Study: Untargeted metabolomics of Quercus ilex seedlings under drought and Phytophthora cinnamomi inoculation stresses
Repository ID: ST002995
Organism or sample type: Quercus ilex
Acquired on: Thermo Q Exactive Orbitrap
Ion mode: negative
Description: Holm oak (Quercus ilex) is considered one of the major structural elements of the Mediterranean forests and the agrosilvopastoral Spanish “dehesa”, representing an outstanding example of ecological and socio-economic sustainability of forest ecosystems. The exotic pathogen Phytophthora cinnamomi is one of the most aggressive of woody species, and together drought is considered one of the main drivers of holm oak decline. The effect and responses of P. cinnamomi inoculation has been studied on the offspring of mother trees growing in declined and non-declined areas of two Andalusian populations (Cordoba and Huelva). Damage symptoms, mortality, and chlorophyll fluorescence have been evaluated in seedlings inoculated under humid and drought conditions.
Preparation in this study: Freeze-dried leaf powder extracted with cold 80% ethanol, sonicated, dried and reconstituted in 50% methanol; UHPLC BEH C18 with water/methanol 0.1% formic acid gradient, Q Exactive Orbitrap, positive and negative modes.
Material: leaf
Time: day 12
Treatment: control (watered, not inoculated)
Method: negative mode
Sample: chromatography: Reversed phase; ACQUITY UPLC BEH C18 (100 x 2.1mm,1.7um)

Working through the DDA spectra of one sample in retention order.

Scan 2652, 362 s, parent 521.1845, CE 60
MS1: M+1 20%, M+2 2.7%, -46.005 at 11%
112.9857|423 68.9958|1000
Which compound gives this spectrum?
Ion formula C20H34NaO14-; adduct and structure open. Another ion of the same compound would help confirm this.
Peak assignments: 68.9958 = CH2NaO2-; 112.9857 = C2H2NaO4-

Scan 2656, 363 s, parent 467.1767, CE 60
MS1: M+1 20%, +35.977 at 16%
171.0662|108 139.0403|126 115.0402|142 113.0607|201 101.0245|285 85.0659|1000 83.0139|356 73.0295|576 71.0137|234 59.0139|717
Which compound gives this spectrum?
Ion formula C19H31O13-; adduct and structure open.
Peak assignments: 59.0139 = C2H3O2-; 71.0137 = C3H3O2-; 73.0295 = C3H5O2-; 83.0139 = C4H3O2-; 85.0659 = C5H9O-; 101.0245 = C4H5O3-; 113.0607 = C6H9O2-; 115.0402 = C5H7O3-; 139.0403 = C7H7O3-; 171.0662 = C8H11O4-

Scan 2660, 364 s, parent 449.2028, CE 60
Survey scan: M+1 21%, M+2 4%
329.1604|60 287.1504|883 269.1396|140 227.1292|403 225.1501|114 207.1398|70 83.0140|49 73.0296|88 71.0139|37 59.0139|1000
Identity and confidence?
Ion C20H33O11-, likely [M-H]- of C20H34O11; structure open.
Peak assignments: 59.0139 = C2H3O2-; 73.0296 = C3H5O2-; 83.0140 = C4H3O2-; 207.1398 = C13H19O2-; 225.1501 = C13H21O3-; 227.1292 = C12H19O4-; 269.1396 = C14H21O5-; 287.1504 = C14H23O6-; 329.1604 = C16H25O7-

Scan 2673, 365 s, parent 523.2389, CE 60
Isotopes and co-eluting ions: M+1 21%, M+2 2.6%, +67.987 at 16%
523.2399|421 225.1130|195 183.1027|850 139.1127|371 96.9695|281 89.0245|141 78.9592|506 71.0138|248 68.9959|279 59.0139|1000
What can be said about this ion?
Ion C23H39O13-, likely [M-H]- of C23H40O13; structure open.
Peak assignments: 59.0139 = C2H3O2-; 71.0138 = C3H3O2-; 89.0245 = C3H5O3-; 139.1127 = C9H15O-; 183.1027 = C10H15O3-; 225.1130 = C12H17O4-; 523.2399 = precursor

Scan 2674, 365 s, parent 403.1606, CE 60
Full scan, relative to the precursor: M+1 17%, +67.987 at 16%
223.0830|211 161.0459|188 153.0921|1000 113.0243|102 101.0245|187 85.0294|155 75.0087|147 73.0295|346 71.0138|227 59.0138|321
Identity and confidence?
Ion formula C18H27O10-; adduct and structure open.
Peak assignments: 59.0138 = C2H3O2-; 71.0138 = C3H3O2-; 73.0295 = C3H5O2-; 75.0087 = C2H3O3-; 85.0294 = C4H5O2-; 101.0245 = C4H5O3-; 113.0243 = C5H5O3-; 153.0921 = C9H13O2-; 161.0459 = C6H9O5-; 223.0830 = C8H15O7-

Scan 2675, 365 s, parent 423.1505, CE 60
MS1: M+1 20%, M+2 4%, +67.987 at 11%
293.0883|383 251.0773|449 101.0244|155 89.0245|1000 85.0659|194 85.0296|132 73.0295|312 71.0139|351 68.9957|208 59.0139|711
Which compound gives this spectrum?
Ion formula C17H27O12-; adduct and structure open.
Peak assignments: 59.0139 = C2H3O2-; 71.0139 = C3H3O2-; 73.0295 = C3H5O2-; 85.0296 = C4H5O2-; 85.0659 = C5H9O-; 89.0245 = C3H5O3-; 101.0244 = C4H5O3-; 251.0773 = C9H15O8-; 293.0883 = C11H17O9-

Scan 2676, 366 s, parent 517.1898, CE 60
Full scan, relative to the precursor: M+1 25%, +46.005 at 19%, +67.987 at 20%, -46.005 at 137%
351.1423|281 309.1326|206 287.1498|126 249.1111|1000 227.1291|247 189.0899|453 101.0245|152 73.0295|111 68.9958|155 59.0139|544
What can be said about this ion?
Ion formula C21H34NaO13-; adduct and structure open. Another ion of the same compound would help confirm this.
Peak assignments: 59.0139 = C2H3O2-; 68.9958 = CH2NaO2-; 73.0295 = C3H5O2-; 101.0245 = C4H5O3-; 189.0899 = C10H14NaO2-; 227.1291 = C12H19O4-; 249.1111 = C12H18NaO4-; 287.1498 = C14H23O6-; 309.1326 = C14H22NaO6-; 351.1423 = C16H24NaO7-

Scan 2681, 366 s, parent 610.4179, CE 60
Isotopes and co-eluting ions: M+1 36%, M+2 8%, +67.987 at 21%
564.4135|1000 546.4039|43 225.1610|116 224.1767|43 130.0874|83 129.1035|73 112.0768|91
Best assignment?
Ion formula probably C31H56N5O7-.
Peak assignments: 112.0768 = C6H10NO-; 129.1035 = C6H13N2O-; 130.0874 = C6H12NO2-; 224.1767 = C12H22N3O-; 225.1610 = C12H21N2O2-; 546.4039 = C30H52N5O4- (CH2O2 + H2O lost); 564.4135 = C30H54N5O5- (CH2O2 lost)

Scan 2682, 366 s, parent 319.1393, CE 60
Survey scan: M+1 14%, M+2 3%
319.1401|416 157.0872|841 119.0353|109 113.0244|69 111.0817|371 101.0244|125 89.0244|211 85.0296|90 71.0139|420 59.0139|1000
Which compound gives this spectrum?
Ion C14H23O8-, likely [M-H]- of C14H24O8; structure open.
Peak assignments: 59.0139 = C2H3O2-; 71.0139 = C3H3O2-; 85.0296 = C4H5O2-; 89.0244 = C3H5O3-; 101.0244 = C4H5O3-; 111.0817 = C7H11O-; 113.0244 = C5H5O3-; 119.0353 = C4H7O4-; 157.0872 = C8H13O3-; 319.1401 = precursor
Candidates for C14H24O8 [M-H]-, with the chance of each: O=C(O)C(OC1OC(CO)C(O)C(O)C1O)C1CCCCC1 (in silico), p=9%; C=CCCCCC(OC1OC(CO)C(O)C(O)C1O)C(=O)O (in silico), p=3%; none of these, p=88%

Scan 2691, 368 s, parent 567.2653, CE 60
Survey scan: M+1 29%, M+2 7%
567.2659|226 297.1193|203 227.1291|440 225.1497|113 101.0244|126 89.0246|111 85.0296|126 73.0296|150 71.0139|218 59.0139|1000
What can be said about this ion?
Ion formula C25H43O14-; adduct and structure open.
Peak assignments: 59.0139 = C2H3O2-; 71.0139 = C3H3O2-; 73.0296 = C3H5O2-; 85.0296 = C4H5O2-; 89.0246 = C3H5O3-; 101.0244 = C4H5O3-; 225.1497 = C13H21O3-; 227.1291 = C12H19O4-; 297.1193 = C11H21O9-; 567.2659 = precursor

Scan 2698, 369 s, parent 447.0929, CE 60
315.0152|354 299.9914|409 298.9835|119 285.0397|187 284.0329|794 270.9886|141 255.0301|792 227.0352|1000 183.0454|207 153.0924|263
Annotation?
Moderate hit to Kaempferol-3-O-glucoside, O=c1c(OC2OC(CO)C(O)C(O)C2O)c(-c2ccc(O)cc2)oc2cc(O)cc(O)c12; C21H20O11 as [M-H]-. The formula is firmer than the structure. Compound class: Phenylpropanoids and polyketides > Flavonoids.
Peak assignments: 183.0454 = C12H7O2-; 227.0352 = C13H7O4-; 284.0329 = C15H8O6-•; 285.0397 = C15H9O6-

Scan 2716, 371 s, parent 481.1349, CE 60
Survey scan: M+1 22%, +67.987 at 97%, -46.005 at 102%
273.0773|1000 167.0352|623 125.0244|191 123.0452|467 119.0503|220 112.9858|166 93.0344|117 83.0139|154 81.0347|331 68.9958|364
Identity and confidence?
Formula C21H24O10, ion [M+HCOO]-. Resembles Phloridzin (c1(CCC(=O)c2c(O)cc(O)cc2OC2OC(CO)C(O)C(O)C2O)ccc(O)cc1) but not peak for peak; possibly an isomer.
Peak assignments: 81.0347 = C5H5O-; 83.0139 = C4H3O2-; 93.0344 = C6H5O-; 119.0503 = C8H7O-; 123.0452 = C7H7O2-; 125.0244 = C6H5O3-; 167.0352 = C8H7O4-; 273.0773 = C15H13O5-

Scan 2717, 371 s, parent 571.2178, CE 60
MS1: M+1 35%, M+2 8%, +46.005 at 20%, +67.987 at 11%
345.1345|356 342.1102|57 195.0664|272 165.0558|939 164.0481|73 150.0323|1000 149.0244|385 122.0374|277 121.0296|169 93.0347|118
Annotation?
Ion C30H35O11-, likely [M-H]- of C30H36O11; structure open.
Peak assignments: 93.0347 = C6H5O-; 121.0296 = C7H5O2-; 122.0374 = C7H6O2-•; 149.0244 = C8H5O3-; 150.0323 = C8H6O3-•; 165.0558 = C9H9O3-; 195.0664 = C10H11O4-; 345.1345 = C19H21O6-

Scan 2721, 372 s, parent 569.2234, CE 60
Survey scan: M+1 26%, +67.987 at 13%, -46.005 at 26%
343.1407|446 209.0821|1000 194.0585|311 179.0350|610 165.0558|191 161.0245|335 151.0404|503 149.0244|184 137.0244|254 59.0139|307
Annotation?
Ion formula C27H37O13-; adduct and structure open.
Peak assignments: 59.0139 = C2H3O2-; 137.0244 = C7H5O3-; 149.0244 = C8H5O3-; 151.0404 = C8H7O3-; 161.0245 = C9H5O3-; 165.0558 = C9H9O3-; 179.0350 = C9H7O4-; 194.0585 = C10H10O4-•; 209.0821 = C11H13O4-; 343.1407 = C16H23O8-

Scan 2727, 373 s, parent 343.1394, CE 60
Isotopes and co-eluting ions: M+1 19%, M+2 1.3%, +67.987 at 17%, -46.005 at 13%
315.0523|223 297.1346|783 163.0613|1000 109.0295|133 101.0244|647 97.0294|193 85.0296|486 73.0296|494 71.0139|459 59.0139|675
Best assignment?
Ion formula C16H23O8-; adduct and structure open.
Peak assignments: 59.0139 = C2H3O2-; 71.0139 = C3H3O2-; 73.0296 = C3H5O2-; 85.0296 = C4H5O2-; 97.0294 = C5H5O2-; 101.0244 = C4H5O3-; 109.0295 = C6H5O2-; 163.0613 = C6H11O5-; 297.1346 = C15H21O6- (CH2O2 lost)

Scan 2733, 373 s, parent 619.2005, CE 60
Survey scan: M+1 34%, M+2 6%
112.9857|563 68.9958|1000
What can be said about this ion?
Ion formula C28H36NaO14-; adduct and structure open. Another ion of the same compound would help confirm this.
Peak assignments: 68.9958 = CH2NaO2-; 112.9857 = C2H2NaO4-

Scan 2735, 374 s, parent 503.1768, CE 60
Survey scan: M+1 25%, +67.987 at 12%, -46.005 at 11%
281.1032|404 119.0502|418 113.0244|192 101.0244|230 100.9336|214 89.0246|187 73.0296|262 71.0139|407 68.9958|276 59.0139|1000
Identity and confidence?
Ion formula C22H31O13-; adduct and structure open.
Peak assignments: 59.0139 = C2H3O2-; 71.0139 = C3H3O2-; 73.0296 = C3H5O2-; 89.0246 = C3H5O3-; 101.0244 = C4H5O3-; 113.0244 = C5H5O3-; 119.0502 = C8H7O-; 281.1032 = C14H17O6-

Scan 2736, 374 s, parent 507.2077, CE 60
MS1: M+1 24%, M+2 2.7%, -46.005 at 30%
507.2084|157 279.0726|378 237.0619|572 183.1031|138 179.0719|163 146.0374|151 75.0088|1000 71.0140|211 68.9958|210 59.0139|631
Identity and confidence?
Ion formula probably C22H35O13-.
Peak assignments: 59.0139 = C2H3O2-; 71.0140 = C3H3O2-; 75.0088 = C2H3O3-; 146.0374 = C9H6O2-•; 179.0719 = C10H11O3-; 183.1031 = C10H15O3-; 237.0619 = C8H13O8-; 279.0726 = C10H15O9-; 507.2084 = precursor

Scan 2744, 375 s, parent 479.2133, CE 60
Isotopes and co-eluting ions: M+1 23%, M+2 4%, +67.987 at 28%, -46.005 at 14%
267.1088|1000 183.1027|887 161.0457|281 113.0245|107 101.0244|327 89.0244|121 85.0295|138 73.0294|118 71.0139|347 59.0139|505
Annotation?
Ion formula C21H35O12-; adduct and structure open.
Peak assignments: 59.0139 = C2H3O2-; 71.0139 = C3H3O2-; 73.0294 = C3H5O2-; 85.0295 = C4H5O2-; 89.0244 = C3H5O3-; 101.0244 = C4H5O3-; 113.0245 = C5H5O3-; 161.0457 = C6H9O5-; 183.1027 = C10H15O3-; 267.1088 = C10H19O8-

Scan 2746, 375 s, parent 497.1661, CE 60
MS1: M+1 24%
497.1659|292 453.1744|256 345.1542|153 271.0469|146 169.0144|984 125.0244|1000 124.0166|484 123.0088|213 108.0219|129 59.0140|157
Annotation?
Ion C23H29O12-, likely [M-H]- of C23H30O12; structure open.
Peak assignments: 59.0140 = C2H3O2-; 108.0219 = C6H4O2-•; 124.0166 = C6H4O3-•; 125.0244 = C6H5O3-; 169.0144 = C7H5O5-; 271.0469 = C11H11O8-; 497.1659 = precursor

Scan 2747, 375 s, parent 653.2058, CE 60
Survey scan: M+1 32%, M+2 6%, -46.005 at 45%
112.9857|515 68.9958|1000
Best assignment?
Ion formula C28H36F3O14-; adduct and structure open. Another ion of the same compound would help confirm this.
Peak assignments: 68.9958 = CF3-; 112.9857 = C2F3O2-

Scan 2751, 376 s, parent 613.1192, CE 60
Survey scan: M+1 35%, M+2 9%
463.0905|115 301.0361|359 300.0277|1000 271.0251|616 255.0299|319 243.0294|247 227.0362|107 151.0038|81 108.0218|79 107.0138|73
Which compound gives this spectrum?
Ion C29H25O15-, likely [M-H]- of C29H26O15; structure open. Class: Flavonoids.
Peak assignments: 243.0294 = C13H7O5-; 300.0277 = C15H8O7-•; 301.0361 = C15H9O7-
Candidates for C29H26O15 [M-H]-, with the chance of each: COc1cc(C(=O)OCC2OC(Oc3c(-c4ccc(O)c(O)c4)oc4cc(O)cc(O)c4c3=O)C(O)C(O)C2O)ccc1O (in silico), p=8%; COc1cc(C(=O)OC2C(Oc3c(-c4ccc(O)c(O)c4)oc4cc(O)cc(O)c4c3=O)OC(CO)C(O)C2O)ccc1O (in silico), p=3%; none of these, p=89%

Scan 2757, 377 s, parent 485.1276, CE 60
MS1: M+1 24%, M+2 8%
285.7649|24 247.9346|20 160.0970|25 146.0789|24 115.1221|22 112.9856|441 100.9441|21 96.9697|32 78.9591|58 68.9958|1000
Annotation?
Not annotated.

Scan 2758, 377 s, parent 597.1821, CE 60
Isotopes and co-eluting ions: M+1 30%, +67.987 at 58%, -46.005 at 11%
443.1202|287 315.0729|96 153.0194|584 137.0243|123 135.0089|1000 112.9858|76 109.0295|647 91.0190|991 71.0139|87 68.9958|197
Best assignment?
Ion formula C27H33O15-; adduct and structure open.
Peak assignments: 71.0139 = C3H3O2-; 109.0295 = C6H5O2-; 137.0243 = C7H5O3-; 153.0194 = C7H5O4-; 315.0729 = C13H15O9-; 443.1202 = C19H23O12-

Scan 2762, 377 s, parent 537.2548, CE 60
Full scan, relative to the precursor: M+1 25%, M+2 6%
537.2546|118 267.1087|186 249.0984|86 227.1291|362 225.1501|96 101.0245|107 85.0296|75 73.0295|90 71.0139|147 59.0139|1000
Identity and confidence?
Ion formula C24H41O13-; adduct and structure open.
Peak assignments: 59.0139 = C2H3O2-; 71.0139 = C3H3O2-; 73.0295 = C3H5O2-; 85.0296 = C4H5O2-; 101.0245 = C4H5O3-; 225.1501 = C13H21O3-; 227.1291 = C12H19O4-; 249.0984 = C10H17O7-; 267.1087 = C10H19O8-; 537.2546 = precursor

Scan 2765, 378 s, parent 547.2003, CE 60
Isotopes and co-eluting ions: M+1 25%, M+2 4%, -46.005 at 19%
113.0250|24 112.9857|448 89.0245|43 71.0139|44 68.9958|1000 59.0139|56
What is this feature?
Ion formula C22H36NaO14-; adduct and structure open. Another ion of the same compound would help confirm this.
Peak assignments: 59.0139 = C2H3O2-; 68.9958 = CH2NaO2-; 71.0139 = C3H3O2-; 89.0245 = C3H5O3-; 112.9857 = C2H2NaO4-

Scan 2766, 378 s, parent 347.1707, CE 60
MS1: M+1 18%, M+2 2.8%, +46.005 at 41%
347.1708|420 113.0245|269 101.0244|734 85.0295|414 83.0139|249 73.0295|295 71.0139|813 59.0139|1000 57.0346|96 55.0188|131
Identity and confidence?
Ion C16H27O8-, likely [M-H]- of C16H28O8; structure open.
Peak assignments: 55.0188 = C3H3O-; 57.0346 = C3H5O-; 59.0139 = C2H3O2-; 71.0139 = C3H3O2-; 73.0295 = C3H5O2-; 83.0139 = C4H3O2-; 85.0295 = C4H5O2-; 101.0244 = C4H5O3-; 113.0245 = C5H5O3-; 347.1708 = precursor

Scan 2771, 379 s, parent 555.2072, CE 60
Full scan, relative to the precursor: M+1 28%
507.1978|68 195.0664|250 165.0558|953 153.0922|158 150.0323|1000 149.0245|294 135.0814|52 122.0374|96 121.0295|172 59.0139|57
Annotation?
Ion formula probably C26H35O13-.
Peak assignments: 59.0139 = C2H3O2-; 121.0295 = C7H5O2-; 135.0814 = C9H11O-; 149.0245 = C8H5O3-; 150.0323 = C8H6O3-•; 153.0922 = C9H13O2-; 165.0558 = C9H9O3-; 195.0664 = C10H11O4-

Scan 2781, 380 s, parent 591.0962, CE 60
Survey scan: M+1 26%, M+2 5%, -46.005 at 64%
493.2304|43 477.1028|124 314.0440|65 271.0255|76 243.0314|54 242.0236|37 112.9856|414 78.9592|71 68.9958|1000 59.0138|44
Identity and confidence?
Ion formula C24H22F3O14-; adduct and structure open. Class: Flavonoids. Another ion of the same compound would help confirm this.
Peak assignments: 59.0138 = C2H3O2-; 68.9958 = CF3-; 112.9856 = C2F3O2-

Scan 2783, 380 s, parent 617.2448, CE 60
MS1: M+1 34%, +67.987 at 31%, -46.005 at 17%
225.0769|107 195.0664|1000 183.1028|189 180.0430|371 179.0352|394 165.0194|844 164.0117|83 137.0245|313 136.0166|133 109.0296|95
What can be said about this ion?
Ion formula C28H41O15-; adduct and structure open.
Peak assignments: 109.0296 = C6H5O2-; 136.0166 = C7H4O3-•; 137.0245 = C7H5O3-; 165.0194 = C8H5O4-; 179.0352 = C9H7O4-; 180.0430 = C9H8O4-•; 183.1028 = C10H15O3-; 195.0664 = C10H11O4-; 225.0769 = C11H13O5-

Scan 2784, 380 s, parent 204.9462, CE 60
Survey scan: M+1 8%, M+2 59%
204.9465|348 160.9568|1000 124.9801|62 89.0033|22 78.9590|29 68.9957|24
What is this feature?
Ion C7H3Cl2O3-, likely [M-H]- of C7H4Cl2O3; structure open. Class: Benzene and substituted derivatives.
Peak assignments: 160.9568 = C6H3Cl2O- (CO2 lost); 204.9465 = precursor
Candidates for C7H4Cl2O3 [M-H]-, with the chance of each: 3,5-Dichlorosalicylic acid, O=C(O)c1cc(Cl)cc(Cl)c1O, p=22%; 3,5-Dichloro-4-hydroxybenzoic acid, O=C(O)c1cc(Cl)c(O)c(Cl)c1, p=13%; 3,6-dichloro-2-hydroxybenzoic acid, O=C(O)c1c(Cl)ccc(Cl)c1O, p=3%; none of these, p=62%

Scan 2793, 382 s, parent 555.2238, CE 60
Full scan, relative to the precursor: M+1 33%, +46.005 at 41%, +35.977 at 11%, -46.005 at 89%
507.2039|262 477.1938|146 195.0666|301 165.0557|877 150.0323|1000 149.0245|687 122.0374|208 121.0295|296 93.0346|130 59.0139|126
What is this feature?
Ion formula C30H35O10-; adduct and structure open.
Peak assignments: 59.0139 = C2H3O2-; 93.0346 = C6H5O-; 121.0295 = C7H5O2-; 122.0374 = C7H6O2-•; 149.0245 = C8H5O3-; 150.0323 = C8H6O3-•; 165.0557 = C9H9O3-; 195.0666 = C10H11O4-; 507.2039 = C29H31O8- (CH4O2 lost)

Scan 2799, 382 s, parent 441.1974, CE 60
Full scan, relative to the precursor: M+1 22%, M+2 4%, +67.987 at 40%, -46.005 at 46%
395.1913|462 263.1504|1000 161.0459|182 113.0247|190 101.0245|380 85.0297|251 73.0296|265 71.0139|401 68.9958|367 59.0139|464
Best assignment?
Ion formula C18H33O12-; adduct and structure open. Class: Fatty Acyls.
Peak assignments: 59.0139 = C2H3O2-; 71.0139 = C3H3O2-; 73.0296 = C3H5O2-; 85.0297 = C4H5O2-; 101.0245 = C4H5O3-; 113.0247 = C5H5O3-; 161.0459 = C6H9O5-; 263.1504 = C12H23O6-

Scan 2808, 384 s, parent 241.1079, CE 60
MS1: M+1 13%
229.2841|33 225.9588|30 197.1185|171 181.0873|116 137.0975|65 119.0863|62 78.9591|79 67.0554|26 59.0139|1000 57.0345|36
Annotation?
Ion formula C12H17O5-; adduct and structure open.
Peak assignments: 59.0139 = C2H3O2-; 119.0863 = C9H11-; 137.0975 = C9H13O-; 181.0873 = C10H13O3- (C2H4O2 lost); 197.1185 = C11H17O3- (CO2 lost)

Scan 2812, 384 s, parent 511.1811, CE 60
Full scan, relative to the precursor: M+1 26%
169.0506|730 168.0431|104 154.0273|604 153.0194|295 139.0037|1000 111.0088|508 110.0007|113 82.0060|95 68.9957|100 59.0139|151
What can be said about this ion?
Ion formula C24H31O12-; adduct and structure open.
Peak assignments: 59.0139 = C2H3O2-; 111.0088 = C5H3O3-; 153.0194 = C7H5O4-; 154.0273 = C7H6O4-•; 168.0431 = C8H8O4-•; 169.0506 = C8H9O4-

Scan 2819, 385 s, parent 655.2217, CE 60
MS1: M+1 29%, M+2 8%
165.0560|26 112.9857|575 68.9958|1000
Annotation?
Ion formula C28H40NaO16-; adduct and structure open. Another ion of the same compound would help confirm this.
Peak assignments: 68.9958 = CH2NaO2-; 112.9857 = C2H2NaO4-

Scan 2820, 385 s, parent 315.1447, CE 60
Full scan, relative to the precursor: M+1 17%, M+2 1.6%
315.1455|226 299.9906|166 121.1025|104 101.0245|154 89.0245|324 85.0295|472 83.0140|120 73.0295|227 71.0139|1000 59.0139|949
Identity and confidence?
Ion C15H23O7-, likely [M-H]- of C15H24O7; structure open.
Peak assignments: 59.0139 = C2H3O2-; 71.0139 = C3H3O2-; 73.0295 = C3H5O2-; 83.0140 = C4H3O2-; 85.0295 = C4H5O2-; 89.0245 = C3H5O3-; 101.0245 = C4H5O3-; 121.1025 = C9H13-; 315.1455 = precursor

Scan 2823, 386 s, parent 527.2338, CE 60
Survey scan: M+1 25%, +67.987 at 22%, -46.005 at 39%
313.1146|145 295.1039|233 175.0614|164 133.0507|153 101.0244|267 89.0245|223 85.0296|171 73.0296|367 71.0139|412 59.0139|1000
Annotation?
Level 3: related to the [M+HCOO]- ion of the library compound, CC12CCC(C(OC3OC(COC4OCC(O)(CO)C4O)C(O)C(O)C3O)C1)C(C)(C)O2, with +H2O (+18.0106 Da). 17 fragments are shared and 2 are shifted. That gives C22H39O14-. The scaffold is a hypothesis.
Peak assignments: 59.0139 = C2H3O2-; 71.0139 = C3H3O2-; 73.0296 = C3H5O2-; 85.0296 = C4H5O2-; 89.0245 = C3H5O3-; 101.0244 = C4H5O3-; 133.0507 = C5H9O4-
